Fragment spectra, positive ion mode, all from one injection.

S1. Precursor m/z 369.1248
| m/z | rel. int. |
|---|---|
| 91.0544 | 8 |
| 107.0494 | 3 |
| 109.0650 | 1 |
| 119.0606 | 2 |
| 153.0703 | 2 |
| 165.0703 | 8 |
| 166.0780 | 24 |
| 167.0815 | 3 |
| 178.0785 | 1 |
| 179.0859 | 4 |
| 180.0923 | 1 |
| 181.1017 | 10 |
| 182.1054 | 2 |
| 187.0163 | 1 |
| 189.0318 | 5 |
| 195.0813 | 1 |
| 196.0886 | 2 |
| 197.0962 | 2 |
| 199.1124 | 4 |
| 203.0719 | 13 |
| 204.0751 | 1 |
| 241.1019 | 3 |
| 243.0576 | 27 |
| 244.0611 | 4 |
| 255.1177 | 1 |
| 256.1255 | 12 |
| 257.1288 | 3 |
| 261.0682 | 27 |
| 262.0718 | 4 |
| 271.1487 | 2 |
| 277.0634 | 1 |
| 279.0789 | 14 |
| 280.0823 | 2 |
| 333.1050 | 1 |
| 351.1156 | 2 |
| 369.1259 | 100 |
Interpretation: Ion formula C21H22O4P+; adduct and structure open. Class: Organic phosphoric acids and derivatives. Confidence 1.00. Retention 27.0 min.
Assigned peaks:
  91.0544 = C7H7+
  107.0494 = C7H7O+
  153.0703 = C12H9+
  165.0703 = C13H9+
  166.0780 = C13H10+•
  179.0859 = C14H11+
  181.1017 = C14H13+
  189.0318 = C7H10O4P+
  197.0962 = C14H13O+
  199.1124 = C14H15O+
  241.1019 = C19H13+
  255.1177 = C20H15+
  256.1255 = C20H16+•
  261.0682 = C14H14O3P+
  271.1487 = C21H19+ (H3PO4 lost)
  279.0789 = C14H16O4P+ (C7H6 lost)
  351.1156 = C21H20O3P+ (H2O lost)
  369.1259 = C21H22O4P+ precursor

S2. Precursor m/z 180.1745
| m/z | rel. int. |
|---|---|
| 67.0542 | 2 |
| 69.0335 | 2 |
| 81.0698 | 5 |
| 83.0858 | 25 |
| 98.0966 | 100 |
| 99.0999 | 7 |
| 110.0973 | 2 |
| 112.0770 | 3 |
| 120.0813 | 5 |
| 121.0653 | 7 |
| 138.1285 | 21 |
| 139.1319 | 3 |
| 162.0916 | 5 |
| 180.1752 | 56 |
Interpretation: Ion C12H22N+, likely [M+H]+ of C12H21N; structure open. Confidence 0.93. Retention 27.4 min.
Assigned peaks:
  81.0698 = C6H9+ (C6H13N lost)
  83.0858 = C6H11+ (C6H11N lost)
  98.0966 = C6H12N+ (C6H10 lost)
  138.1285 = C9H16N+ (C3H6 lost)
  180.1752 = C12H22N+ precursor
Possible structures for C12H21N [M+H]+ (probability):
  N,N-bis(prop-2-enyl)cyclohexanamine, C=CCN(CC=C)C1CCCCC1 (11%)
  none of these (89%)

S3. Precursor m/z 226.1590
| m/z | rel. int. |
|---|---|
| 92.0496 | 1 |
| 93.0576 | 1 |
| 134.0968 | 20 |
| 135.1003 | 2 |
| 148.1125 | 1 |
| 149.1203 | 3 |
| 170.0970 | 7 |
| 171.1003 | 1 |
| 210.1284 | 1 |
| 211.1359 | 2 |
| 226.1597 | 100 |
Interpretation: Ion formula C16H20N+; adduct and structure open. Class: Benzene and substituted derivatives. Confidence 1.00. Retention 26.3 min.
Assigned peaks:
  92.0496 = C6H6N+
  134.0968 = C9H12N+ (C7H8 lost)
  148.1125 = C10H14N+ (C6H6 lost)
  149.1203 = C10H15N+•
  170.0970 = C12H12N+ (C4H8 lost)
  210.1284 = C15H16N+ (CH4 lost)
  226.1597 = C16H20N+ precursor

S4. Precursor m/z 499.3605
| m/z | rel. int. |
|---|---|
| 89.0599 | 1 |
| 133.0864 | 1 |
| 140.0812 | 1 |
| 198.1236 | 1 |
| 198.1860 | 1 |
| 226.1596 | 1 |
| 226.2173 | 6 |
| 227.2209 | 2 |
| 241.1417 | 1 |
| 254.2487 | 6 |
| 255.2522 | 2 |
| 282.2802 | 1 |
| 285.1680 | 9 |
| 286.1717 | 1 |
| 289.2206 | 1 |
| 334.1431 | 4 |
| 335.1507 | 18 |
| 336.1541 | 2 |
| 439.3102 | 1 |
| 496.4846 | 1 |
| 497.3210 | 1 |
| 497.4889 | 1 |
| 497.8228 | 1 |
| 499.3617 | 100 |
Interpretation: Not annotated. Retention 26.4 min.

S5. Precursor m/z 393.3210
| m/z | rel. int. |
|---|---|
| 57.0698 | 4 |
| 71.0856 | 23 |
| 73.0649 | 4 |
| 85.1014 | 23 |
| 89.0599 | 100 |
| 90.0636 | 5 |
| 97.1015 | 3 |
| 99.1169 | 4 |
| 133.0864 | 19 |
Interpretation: Ion C21H45O6+, likely [M+H]+ of C21H44O6; structure open. Class: Organooxygen compounds. Confidence 0.94. Retention 25.3 min.
Assigned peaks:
  71.0856 = C5H11+
  73.0649 = C4H9O+
  85.1014 = C6H13+

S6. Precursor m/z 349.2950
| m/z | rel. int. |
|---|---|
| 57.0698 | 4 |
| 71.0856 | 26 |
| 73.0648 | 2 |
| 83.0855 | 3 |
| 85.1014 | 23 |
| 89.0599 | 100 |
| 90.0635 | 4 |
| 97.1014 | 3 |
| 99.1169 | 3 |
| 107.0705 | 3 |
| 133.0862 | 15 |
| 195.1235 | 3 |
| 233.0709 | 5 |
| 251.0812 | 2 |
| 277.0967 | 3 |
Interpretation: Ion C19H41O5+, likely [M+H]+ of C19H40O5; structure open. Class: Organooxygen compounds. Confidence 0.95. Retention 25.4 min.
Assigned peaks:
  71.0856 = C5H11+
  85.1014 = C6H13+
Possible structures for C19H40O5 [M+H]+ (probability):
  2-[2-[2-(2-undecoxyethoxy)ethoxy]ethoxy]ethanol, CCCCCCCCCCCOCCOCCOCCOCCO (30%)
  2-[2-[2-[2-(3-methyldecoxy)ethoxy]ethoxy]ethoxy]ethanol, CCCCCCCC(C)CCOCCOCCOCCOCCO (6%)
  2-[2-[2-[2-(2-methyldecoxy)ethoxy]ethoxy]ethoxy]ethanol, CCCCCCCCC(C)COCCOCCOCCOCCO (5%)
  2-[2-[2-[2-(9-methyldecoxy)ethoxy]ethoxy]ethoxy]ethanol, CC(C)CCCCCCCCOCCOCCOCCOCCO (4%)
  2-[2-[2-[2-(4-methyldecoxy)ethoxy]ethoxy]ethoxy]ethanol, CCCCCCC(C)CCCOCCOCCOCCOCCO (3%)
  none of these (52%)

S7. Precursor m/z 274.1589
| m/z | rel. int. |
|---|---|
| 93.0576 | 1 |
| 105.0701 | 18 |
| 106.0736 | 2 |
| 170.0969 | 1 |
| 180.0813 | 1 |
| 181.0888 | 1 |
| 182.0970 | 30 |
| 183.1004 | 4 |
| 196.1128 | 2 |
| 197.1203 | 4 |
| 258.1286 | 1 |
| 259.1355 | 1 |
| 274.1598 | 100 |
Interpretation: Ion C20H20N+, likely [M+H]+ of C20H19N; structure open. Class: Benzene and substituted derivatives. Confidence 0.98. Retention 26.6 min.
Assigned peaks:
  105.0701 = C8H9+
  180.0813 = C13H10N+ (C7H10 lost)
  182.0970 = C13H12N+ (C7H8 lost)
  196.1128 = C14H14N+ (C6H6 lost)
  197.1203 = C14H15N+•
  274.1598 = C20H20N+ precursor

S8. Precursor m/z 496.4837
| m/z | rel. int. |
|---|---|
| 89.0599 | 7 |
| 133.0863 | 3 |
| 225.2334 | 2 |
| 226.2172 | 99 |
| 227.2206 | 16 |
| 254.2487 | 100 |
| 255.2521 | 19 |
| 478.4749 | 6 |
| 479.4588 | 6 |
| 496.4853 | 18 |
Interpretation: Ion C30H62N3O2+, likely [M+H]+ of C30H61N3O2; structure open. Class: Fatty Acyls. Confidence 0.99. Retention 26.2 min.
Assigned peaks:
  226.2172 = C14H28NO+
  254.2487 = C16H32NO+
  478.4749 = C30H60N3O+ (H2O lost)
  479.4588 = C30H59N2O2+ (NH3 lost)
  496.4853 = C30H62N3O2+ precursor
Possible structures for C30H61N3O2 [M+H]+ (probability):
  CCCCCCCCCCCCCC(=O)NCCNCCNC(=O)CCCCCCCCCCC (in silico) (22%)
  none of these (78%)

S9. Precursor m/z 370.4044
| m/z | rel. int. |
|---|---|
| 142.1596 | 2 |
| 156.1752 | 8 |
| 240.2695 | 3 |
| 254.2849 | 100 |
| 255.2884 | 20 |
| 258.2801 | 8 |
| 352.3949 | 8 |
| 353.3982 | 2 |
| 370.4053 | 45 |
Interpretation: Ion C24H52NO+, likely [M+H]+ of C24H51NO; structure open. Class: Organonitrogen compounds. Confidence 0.89. Retention 24.6 min.
Assigned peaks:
  156.1752 = C10H22N+
  254.2849 = C17H36N+
  258.2801 = C16H36NO+
  352.3949 = C24H50N+ (H2O lost)
  370.4053 = C24H52NO+ precursor
Possible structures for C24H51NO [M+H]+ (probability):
  N,N-dioctyloctan-1-amine oxide, CCCCCCCC[N+]([O-])(CCCCCCCC)CCCCCCCC (in silico) (16%)
  none of these (84%)

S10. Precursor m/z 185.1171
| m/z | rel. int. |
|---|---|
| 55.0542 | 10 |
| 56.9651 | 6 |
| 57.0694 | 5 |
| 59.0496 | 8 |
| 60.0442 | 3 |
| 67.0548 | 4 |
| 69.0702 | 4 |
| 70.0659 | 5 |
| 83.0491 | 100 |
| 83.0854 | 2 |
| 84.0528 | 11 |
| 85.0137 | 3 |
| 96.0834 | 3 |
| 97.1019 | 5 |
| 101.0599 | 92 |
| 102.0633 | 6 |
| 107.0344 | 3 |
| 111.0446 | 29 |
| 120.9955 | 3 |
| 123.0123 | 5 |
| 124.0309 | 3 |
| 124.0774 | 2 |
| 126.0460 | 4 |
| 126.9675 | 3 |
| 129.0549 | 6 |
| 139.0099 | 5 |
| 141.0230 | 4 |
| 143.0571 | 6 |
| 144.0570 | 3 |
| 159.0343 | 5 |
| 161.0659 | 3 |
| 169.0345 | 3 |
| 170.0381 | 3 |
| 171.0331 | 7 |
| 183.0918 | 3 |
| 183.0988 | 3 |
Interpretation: Ion formula C10H17O3+; adduct and structure open. Confidence 1.00. Retention 25.1 min.
Assigned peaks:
  55.0542 = C4H7+
  57.0694 = C4H9+
  59.0496 = C3H7O+
  67.0548 = C5H7+
  83.0491 = C5H7O+
  97.1019 = C7H13+ (C3H4O3 lost)
  101.0599 = C5H9O2+ (C5H8O lost)
  111.0446 = C6H7O2+ (C4H10O lost)
  129.0549 = C6H9O3+ (C4H8 lost)

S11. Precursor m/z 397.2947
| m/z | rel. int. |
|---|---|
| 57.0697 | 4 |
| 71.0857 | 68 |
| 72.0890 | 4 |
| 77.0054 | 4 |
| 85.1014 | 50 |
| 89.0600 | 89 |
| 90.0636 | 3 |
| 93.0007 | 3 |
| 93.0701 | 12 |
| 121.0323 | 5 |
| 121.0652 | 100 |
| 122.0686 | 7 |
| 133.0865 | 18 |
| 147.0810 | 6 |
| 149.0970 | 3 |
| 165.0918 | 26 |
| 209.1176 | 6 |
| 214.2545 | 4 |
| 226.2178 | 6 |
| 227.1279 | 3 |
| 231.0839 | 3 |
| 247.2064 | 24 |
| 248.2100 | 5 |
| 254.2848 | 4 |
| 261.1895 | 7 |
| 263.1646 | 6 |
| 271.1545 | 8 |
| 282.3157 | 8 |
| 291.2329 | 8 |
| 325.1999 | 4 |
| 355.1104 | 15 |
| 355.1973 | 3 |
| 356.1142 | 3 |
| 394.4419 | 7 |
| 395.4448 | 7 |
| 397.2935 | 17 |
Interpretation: Ion C23H41O5+, likely [M+H]+ of C23H40O5; structure open. Confidence 0.97. Retention 26.0 min.
Assigned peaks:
  71.0857 = C5H11+
  85.1014 = C6H13+
  93.0701 = C7H9+
  121.0652 = C8H9O+
  147.0810 = C10H11O+
  165.0918 = C10H13O2+
  209.1176 = C12H17O3+
  247.2064 = C17H27O+
  271.1545 = C14H23O5+
  291.2329 = C19H31O2+
  325.1999 = C18H29O5+ (C5H12 lost)
  397.2935 = C23H41O5+ precursor
Possible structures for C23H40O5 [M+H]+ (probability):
  nonoxynol 4, CCCCCCCCCc1ccc(OCCOCCOCCOCCO)cc1 (49%)
  CCCCCCC(C)(C)c1ccc(OCCOCCOCCOCCO)cc1 (5%)
  none of these (46%)

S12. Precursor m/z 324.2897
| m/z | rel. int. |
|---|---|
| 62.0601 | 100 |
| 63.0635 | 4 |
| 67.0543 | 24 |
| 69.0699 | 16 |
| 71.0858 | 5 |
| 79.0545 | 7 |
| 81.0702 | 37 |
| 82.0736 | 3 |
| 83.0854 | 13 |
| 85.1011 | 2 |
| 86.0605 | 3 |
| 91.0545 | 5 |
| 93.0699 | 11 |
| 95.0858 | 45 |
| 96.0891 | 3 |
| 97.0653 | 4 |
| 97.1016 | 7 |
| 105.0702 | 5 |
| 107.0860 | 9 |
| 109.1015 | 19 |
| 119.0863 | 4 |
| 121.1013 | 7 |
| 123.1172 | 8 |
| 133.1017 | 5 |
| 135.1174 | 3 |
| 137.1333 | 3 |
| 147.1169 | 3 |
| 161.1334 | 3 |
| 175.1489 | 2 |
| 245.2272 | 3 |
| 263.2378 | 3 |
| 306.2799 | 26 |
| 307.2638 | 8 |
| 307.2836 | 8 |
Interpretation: Lipid NAE 18:2 (C20H37NO2, [M+H]+); chains and positions are not fixed. Confidence 0.93. Retention 26.3 min.
Assigned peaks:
  62.0601 = C2H8NO+
  67.0543 = C5H7+
  69.0699 = C5H9+
  71.0858 = C5H11+
  79.0545 = C6H7+
  81.0702 = C6H9+
  83.0854 = C6H11+
  91.0545 = C7H7+
  93.0699 = C7H9+
  95.0858 = C7H11+
  97.1016 = C7H13+
  105.0702 = C8H9+
  107.0860 = C8H11+
  109.1015 = C8H13+
  119.0863 = C9H11+
  121.1013 = C9H13+
  123.1172 = C9H15+
  133.1017 = C10H13+
  306.2799 = C20H36NO+ (H2O lost)
  307.2638 = C20H35O2+ (NH3 lost)

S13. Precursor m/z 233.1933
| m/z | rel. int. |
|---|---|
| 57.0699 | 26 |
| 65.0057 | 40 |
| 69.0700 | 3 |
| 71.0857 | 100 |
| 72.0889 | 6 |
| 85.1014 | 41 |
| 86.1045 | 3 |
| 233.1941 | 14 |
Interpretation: Ion C13H29OS+, likely [M+H]+ of C13H28OS; structure open. Confidence 0.97. Retention 25.9 min.
Assigned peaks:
  57.0699 = C4H9+
  65.0057 = CH5OS+
  71.0857 = C5H11+
  85.1014 = C6H13+
  233.1941 = C13H29OS+ precursor
Possible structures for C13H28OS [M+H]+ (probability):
  1-methylsulfinyldodecane, CCCCCCCCCCCCS(C)=O (47%)
  none of these (53%)

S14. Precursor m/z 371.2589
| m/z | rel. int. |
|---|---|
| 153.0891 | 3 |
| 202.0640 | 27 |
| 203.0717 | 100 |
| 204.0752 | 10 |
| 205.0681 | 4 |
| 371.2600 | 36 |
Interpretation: No confident match or formula. Retention 27.5 min.

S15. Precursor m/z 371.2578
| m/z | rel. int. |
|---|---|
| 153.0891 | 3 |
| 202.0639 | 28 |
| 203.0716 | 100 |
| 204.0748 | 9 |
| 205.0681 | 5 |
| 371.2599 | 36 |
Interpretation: No annotation. Retention 27.6 min.

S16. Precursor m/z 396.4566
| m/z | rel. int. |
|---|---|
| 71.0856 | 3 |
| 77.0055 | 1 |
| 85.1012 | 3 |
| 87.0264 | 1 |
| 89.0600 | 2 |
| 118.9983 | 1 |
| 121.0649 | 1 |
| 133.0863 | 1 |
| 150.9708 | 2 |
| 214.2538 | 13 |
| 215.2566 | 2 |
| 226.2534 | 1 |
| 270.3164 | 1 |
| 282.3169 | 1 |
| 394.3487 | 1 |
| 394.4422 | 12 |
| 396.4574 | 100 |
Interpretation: Ion formula C27H58N+; adduct and structure open. Class: Organonitrogen compounds. Confidence 0.97. Retention 26.8 min.
Assigned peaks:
  71.0856 = C5H11+
  85.1012 = C6H13+
  214.2538 = C14H32N+
  226.2534 = C15H32N+
  270.3164 = C18H40N+
  282.3169 = C19H40N+
  396.4574 = C27H58N+ precursor

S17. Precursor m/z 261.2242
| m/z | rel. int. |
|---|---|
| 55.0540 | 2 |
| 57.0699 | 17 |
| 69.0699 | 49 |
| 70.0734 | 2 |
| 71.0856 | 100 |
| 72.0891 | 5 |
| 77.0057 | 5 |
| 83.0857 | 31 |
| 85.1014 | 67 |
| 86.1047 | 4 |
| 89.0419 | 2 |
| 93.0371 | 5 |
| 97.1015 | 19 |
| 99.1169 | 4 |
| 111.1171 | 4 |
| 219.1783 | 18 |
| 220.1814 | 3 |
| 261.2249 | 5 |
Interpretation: Ion C15H33OS+, likely [M+H]+ of C15H32OS; structure open. Confidence 0.95. Retention 27.7 min.
Assigned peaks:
  57.0699 = C4H9+
  69.0699 = C5H9+
  71.0856 = C5H11+
  77.0057 = C2H5OS+
  83.0857 = C6H11+
  85.1014 = C6H13+
  93.0371 = C3H9OS+
  97.1015 = C7H13+
  111.1171 = C8H15+
  219.1783 = C12H27OS+ (C3H6 lost)
  261.2249 = C15H33OS+ precursor
Possible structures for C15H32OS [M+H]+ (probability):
  1-propylsulfinyldodecane, CCCCCCCCCCCCS(=O)CCC (21%)
  none of these (79%)

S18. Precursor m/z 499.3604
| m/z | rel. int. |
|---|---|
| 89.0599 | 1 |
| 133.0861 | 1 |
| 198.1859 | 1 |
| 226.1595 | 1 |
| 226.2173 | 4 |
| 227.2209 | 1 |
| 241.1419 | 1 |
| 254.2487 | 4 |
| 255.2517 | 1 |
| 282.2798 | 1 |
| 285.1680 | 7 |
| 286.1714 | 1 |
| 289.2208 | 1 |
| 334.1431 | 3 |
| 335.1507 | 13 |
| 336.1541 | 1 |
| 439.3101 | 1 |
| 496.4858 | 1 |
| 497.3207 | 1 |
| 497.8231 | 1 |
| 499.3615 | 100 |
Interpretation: Not annotated. Retention 26.4 min.

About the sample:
Instrument: maXis
Preparation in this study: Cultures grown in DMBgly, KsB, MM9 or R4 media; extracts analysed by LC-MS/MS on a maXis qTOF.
Sample metadata: run type: medium control; medium: R4
Dataset: Dataset Creation from GNPS Molcular Networking - Pseudomonas, streptomycetes, and Nocardia spp.
Accession: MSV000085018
